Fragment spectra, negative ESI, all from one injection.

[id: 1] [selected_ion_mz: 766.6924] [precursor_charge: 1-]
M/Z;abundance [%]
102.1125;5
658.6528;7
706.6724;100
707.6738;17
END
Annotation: Ion formula C47H92NO6-; adduct and structure open. Likely class: Sphingolipids. Confidence 0.98. tR 1182 s. Energy setting: 30.
Peaks:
- 658.6528 = C44H84NO2-
- 706.6724 = C45H88NO4-

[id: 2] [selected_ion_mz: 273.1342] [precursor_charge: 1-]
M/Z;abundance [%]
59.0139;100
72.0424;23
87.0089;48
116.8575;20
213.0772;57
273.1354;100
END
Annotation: Ion formula C13H21O6-; adduct and structure open. Confidence 0.94. tR 1181 s. Energy setting: 30.
Peaks:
- 59.0139 = C2H3O2-
- 87.0089 = C3H3O3-
- 213.0772 = C10H13O5-
- 273.1354 = C13H21O6- (precursor)

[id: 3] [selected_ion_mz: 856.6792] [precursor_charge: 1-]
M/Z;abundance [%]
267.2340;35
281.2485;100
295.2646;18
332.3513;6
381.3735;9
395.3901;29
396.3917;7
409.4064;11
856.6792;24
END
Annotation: Lipid PE 44:1 (C49H96NO8P, [M-H]-); chains and positions are not fixed. Confidence 0.93. tR 1187 s. Energy setting: 30.
Peaks:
- 281.2485 = C18H33O2-
- 295.2646 = C19H35O2-
- 381.3735 = C25H49O2-
- 395.3901 = C26H51O2-
- 409.4064 = C27H53O2-
- 856.6792 = C49H95NO8P- (precursor)

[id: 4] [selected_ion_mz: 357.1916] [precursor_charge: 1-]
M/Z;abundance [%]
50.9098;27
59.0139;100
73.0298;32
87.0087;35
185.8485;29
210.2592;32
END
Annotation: Ion formula C18H29O7-; adduct and structure open. Confidence 0.98. tR 1181 s. Energy setting: 30.
Peaks:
- 59.0139 = C2H3O2-
- 73.0298 = C3H5O2-
- 87.0087 = C3H3O3-

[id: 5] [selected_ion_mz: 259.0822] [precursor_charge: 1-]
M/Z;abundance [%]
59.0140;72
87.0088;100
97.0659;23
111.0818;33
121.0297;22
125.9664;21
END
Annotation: Ion formula C11H15O7-; adduct and structure open. Confidence 1.00. tR 1183 s. Energy setting: 30.
Peaks:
- 59.0140 = C2H3O2-
- 87.0088 = C3H3O3-
- 97.0659 = C6H9O-
- 111.0818 = C7H11O-
- 121.0297 = C7H5O2-

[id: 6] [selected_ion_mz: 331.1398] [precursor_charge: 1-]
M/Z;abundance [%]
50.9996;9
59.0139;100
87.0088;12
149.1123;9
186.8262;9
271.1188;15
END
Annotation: Ion formula C15H23O8-; adduct and structure open. Confidence 0.99. tR 1186 s. Energy setting: 30.
Peaks:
- 59.0139 = C2H3O2-
- 87.0088 = C3H3O3-
- 271.1188 = C13H19O6-

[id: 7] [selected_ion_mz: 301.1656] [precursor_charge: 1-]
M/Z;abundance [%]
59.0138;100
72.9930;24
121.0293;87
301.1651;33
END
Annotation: Ion formula C15H25O6-; adduct and structure open. Confidence 0.96. tR 1187 s. Energy setting: 30.
Peaks:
- 59.0138 = C2H3O2-
- 72.9930 = C2HO3-
- 121.0293 = C7H5O2-
- 301.1651 = C15H25O6- (precursor)

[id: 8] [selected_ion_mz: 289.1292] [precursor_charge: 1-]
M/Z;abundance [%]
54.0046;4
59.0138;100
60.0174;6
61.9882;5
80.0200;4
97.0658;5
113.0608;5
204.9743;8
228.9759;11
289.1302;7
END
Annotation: Ion formula C13H21O7-; adduct and structure open. Another ion of the same compound would help confirm this. Confidence 0.91. tR 1181 s. Energy setting: 30.
Peaks:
- 59.0138 = C2H3O2-
- 97.0658 = C6H9O-
- 113.0608 = C6H9O2-
- 289.1302 = C13H21O7- (precursor)

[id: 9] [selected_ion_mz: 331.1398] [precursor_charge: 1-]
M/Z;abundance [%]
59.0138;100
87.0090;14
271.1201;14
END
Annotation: Ion formula C15H23O8-; adduct and structure open. Confidence 0.99. tR 1179 s. Energy setting: 30.
Peaks:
- 59.0138 = C2H3O2-
- 87.0090 = C3H3O3-

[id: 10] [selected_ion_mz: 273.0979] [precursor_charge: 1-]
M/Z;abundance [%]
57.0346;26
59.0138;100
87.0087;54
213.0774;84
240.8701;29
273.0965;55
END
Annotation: Ion formula C12H17O7-; adduct and structure open. Confidence 0.99. tR 1183 s. Energy setting: 30.
Peaks:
- 57.0346 = C3H5O-
- 59.0138 = C2H3O2-
- 87.0087 = C3H3O3-
- 213.0774 = C10H13O5-
- 273.0965 = C12H17O7- (precursor)

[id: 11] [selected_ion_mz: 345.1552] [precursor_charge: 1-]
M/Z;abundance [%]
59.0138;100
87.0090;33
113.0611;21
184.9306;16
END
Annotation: Ion formula C16H25O8-; adduct and structure open. Confidence 0.98. tR 1184 s. Energy setting: 30.
Peaks:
- 59.0138 = C2H3O2-
- 87.0090 = C3H3O3-
- 113.0611 = C6H9O2-

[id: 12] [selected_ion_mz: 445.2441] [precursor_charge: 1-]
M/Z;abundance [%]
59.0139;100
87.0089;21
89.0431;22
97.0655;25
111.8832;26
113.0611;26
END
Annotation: Ion formula C22H37O9-; adduct and structure open. Confidence 0.91. tR 1189 s. Energy setting: 30.
Peaks:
- 59.0139 = C2H3O2-
- 87.0089 = C3H3O3-
- 97.0655 = C6H9O-
- 113.0611 = C6H9O2-

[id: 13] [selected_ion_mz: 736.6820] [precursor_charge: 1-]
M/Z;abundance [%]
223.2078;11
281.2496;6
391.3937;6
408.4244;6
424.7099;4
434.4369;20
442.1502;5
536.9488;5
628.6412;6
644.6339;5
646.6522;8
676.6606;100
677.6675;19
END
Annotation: Ion C46H90NO5-, likely [M+CH3COO]- of C44H87NO3; structure open. Likely class: Sphingolipids. Confidence 0.97. tR 1188 s. Energy setting: 30.
Peaks:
- 281.2496 = C18H33O2-
- 391.3937 = C27H51O-
- 434.4369 = C29H56NO-
- 628.6412 = C43H82NO-
- 644.6339 = C43H82NO2-
- 646.6522 = C43H84NO2-
- 676.6606 = C44H86NO3-

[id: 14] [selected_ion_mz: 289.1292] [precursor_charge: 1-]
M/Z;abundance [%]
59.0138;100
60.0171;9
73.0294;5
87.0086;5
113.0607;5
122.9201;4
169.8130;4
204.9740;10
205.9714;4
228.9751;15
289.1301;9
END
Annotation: Ion formula C13H21O7-; adduct and structure open. Another ion of the same compound would help confirm this. Confidence 0.94. tR 1187 s. Energy setting: 30.
Peaks:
- 59.0138 = C2H3O2-
- 73.0294 = C3H5O2-
- 87.0086 = C3H3O3-
- 113.0607 = C6H9O2-
- 289.1301 = C13H21O7- (precursor)

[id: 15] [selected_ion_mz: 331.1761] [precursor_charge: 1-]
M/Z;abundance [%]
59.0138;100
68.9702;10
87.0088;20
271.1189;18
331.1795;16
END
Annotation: Ion formula C16H27O7-; adduct and structure open. Confidence 0.98. tR 1187 s. Energy setting: 30.
Peaks:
- 59.0138 = C2H3O2-
- 87.0088 = C3H3O3-
- 271.1189 = C13H19O6-
- 331.1795 = C16H27O7- (precursor)

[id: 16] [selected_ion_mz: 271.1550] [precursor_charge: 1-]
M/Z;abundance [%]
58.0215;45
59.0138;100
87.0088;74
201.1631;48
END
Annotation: Ion formula C14H23O5-; adduct and structure open. Confidence 0.92. tR 1185 s. Energy setting: 30.
Peaks:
- 59.0138 = C2H3O2-
- 87.0088 = C3H3O3-

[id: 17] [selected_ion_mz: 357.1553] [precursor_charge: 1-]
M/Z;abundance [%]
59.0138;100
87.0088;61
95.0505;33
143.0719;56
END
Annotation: Ion formula C17H25O8-; adduct and structure open. Confidence 0.90. tR 1185 s. Energy setting: 30.
Peaks:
- 59.0138 = C2H3O2-
- 87.0088 = C3H3O3-
- 95.0505 = C6H7O-
- 143.0719 = C7H11O3-

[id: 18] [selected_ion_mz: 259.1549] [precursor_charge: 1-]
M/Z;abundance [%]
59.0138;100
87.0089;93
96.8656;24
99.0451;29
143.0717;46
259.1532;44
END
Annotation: Ion formula C13H23O5-; adduct and structure open. Confidence 0.99. tR 1184 s. Energy setting: 30.
Peaks:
- 59.0138 = C2H3O2-
- 87.0089 = C3H3O3-
- 99.0451 = C5H7O2-
- 143.0717 = C7H11O3-
- 259.1532 = C13H23O5- (precursor)

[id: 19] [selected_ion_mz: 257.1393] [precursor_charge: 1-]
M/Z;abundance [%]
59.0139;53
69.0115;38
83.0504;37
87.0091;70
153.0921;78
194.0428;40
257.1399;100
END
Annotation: Ion formula C13H21O5-; adduct and structure open. Confidence 0.99. tR 1180 s. Energy setting: 30.
Peaks:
- 59.0139 = C2H3O2-
- 83.0504 = C5H7O-
- 87.0091 = C3H3O3-
- 153.0921 = C9H13O2-
- 257.1399 = C13H21O5- (precursor)

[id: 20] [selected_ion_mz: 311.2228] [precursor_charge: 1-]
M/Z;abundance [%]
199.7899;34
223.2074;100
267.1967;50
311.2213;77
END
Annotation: Ion formula C18H31O4-; adduct and structure open. Confidence 0.92. tR 1182 s. Energy setting: 30.
Peaks:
- 223.2074 = C15H27O-
- 267.1967 = C16H27O3-
- 311.2213 = C18H31O4- (precursor)

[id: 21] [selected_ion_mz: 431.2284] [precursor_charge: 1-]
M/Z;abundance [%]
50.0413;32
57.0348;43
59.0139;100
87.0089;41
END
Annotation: Ion formula C21H35O9-; adduct and structure open. Confidence 0.94. tR 1183 s. Energy setting: 30.
Peaks:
- 57.0348 = C3H5O-
- 59.0139 = C2H3O2-
- 87.0089 = C3H3O3-

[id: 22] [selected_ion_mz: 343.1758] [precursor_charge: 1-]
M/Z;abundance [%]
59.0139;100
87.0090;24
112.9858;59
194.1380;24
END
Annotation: Ion formula C17H27O7-; adduct and structure open. Confidence 0.93. tR 1188 s. Energy setting: 30.
Peaks:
- 59.0139 = C2H3O2-
- 87.0090 = C3H3O3-

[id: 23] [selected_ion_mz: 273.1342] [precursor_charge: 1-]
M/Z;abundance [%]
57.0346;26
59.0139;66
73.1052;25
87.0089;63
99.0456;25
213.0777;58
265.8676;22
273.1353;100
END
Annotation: Ion formula C13H21O6-; adduct and structure open. Confidence 1.00. tR 1187 s. Energy setting: 30.
Peaks:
- 57.0346 = C3H5O-
- 59.0139 = C2H3O2-
- 87.0089 = C3H3O3-
- 99.0456 = C5H7O2-
- 213.0777 = C10H13O5-
- 273.1353 = C13H21O6- (precursor)

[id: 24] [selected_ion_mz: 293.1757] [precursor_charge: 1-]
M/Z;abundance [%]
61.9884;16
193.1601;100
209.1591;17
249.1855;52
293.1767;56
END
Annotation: Ion formula C17H25O4-; adduct and structure open. Confidence 0.98. tR 1184 s. Energy setting: 30.
Peaks:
- 193.1601 = C13H21O-
- 249.1855 = C16H25O2-
- 293.1767 = C17H25O4- (precursor)

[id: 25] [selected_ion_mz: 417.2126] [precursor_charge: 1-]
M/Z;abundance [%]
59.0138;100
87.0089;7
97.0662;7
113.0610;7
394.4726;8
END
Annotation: Ion formula C20H33O9-; adduct and structure open. Confidence 0.97. tR 1183 s. Energy setting: 30.
Peaks:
- 59.0138 = C2H3O2-
- 87.0089 = C3H3O3-
- 97.0662 = C6H9O-
- 113.0610 = C6H9O2-

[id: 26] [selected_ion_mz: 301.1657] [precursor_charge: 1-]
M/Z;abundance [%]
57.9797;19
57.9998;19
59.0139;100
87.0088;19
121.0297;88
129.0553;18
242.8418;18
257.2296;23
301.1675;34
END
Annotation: Ion formula C15H25O6-; adduct and structure open. Confidence 0.99. tR 1181 s. Energy setting: 30.
Peaks:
- 59.0139 = C2H3O2-
- 87.0088 = C3H3O3-
- 121.0297 = C7H5O2-
- 129.0553 = C6H9O3-
- 301.1675 = C15H25O6- (precursor)

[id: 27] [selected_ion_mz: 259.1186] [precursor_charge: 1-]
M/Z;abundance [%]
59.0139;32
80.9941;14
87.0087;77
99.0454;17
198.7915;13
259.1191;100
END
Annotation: Ion formula C12H19O6-; adduct and structure open. Confidence 0.97. tR 1185 s. Energy setting: 30.
Ranked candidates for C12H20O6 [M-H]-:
- 8-[(2S,4S)-2,4-dihydroxy-3-oxooxolan-2-yl]octanoic acid, O=C(O)CCCCCCCC1(O)OCC(O)C1=O 0.17
- CC(C)=C(O)C1(O)C(O)C(O)C(O)(C=O)C1(C)C 0.09
- other 0.74
Peaks:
- 59.0139 = C2H3O2-
- 87.0087 = C3H3O3-
- 99.0454 = C5H7O2-
- 259.1191 = C12H19O6- (precursor)

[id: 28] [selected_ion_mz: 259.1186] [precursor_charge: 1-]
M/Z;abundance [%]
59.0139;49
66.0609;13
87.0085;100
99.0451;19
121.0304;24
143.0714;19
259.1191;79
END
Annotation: Ion formula C12H19O6-; adduct and structure open. Confidence 1.00. tR 1179 s. Energy setting: 30.
Peaks:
- 59.0139 = C2H3O2-
- 87.0085 = C3H3O3-
- 99.0451 = C5H7O2-
- 121.0304 = C7H5O2-
- 143.0714 = C7H11O3-
- 259.1191 = C12H19O6- (precursor)

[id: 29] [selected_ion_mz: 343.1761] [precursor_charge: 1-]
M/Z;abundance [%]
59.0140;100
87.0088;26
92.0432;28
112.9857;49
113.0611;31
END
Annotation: Ion formula C17H27O7-; adduct and structure open. Confidence 0.93. tR 1181 s. Energy setting: 30.
Peaks:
- 59.0140 = C2H3O2-
- 87.0088 = C3H3O3-
- 113.0611 = C6H9O2-

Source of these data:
Sample origin: Caenorhabditis elegans
Mass spectrometer: Thermo Orbitrap ID-X Tribrid
Time: day 1 adult
Medium: NGM plates with OP50, 51 mM NaCl
Method: negative mode lipidomics, C18
Material: whole worms (day 1 adults)
Genotype: wild type
Run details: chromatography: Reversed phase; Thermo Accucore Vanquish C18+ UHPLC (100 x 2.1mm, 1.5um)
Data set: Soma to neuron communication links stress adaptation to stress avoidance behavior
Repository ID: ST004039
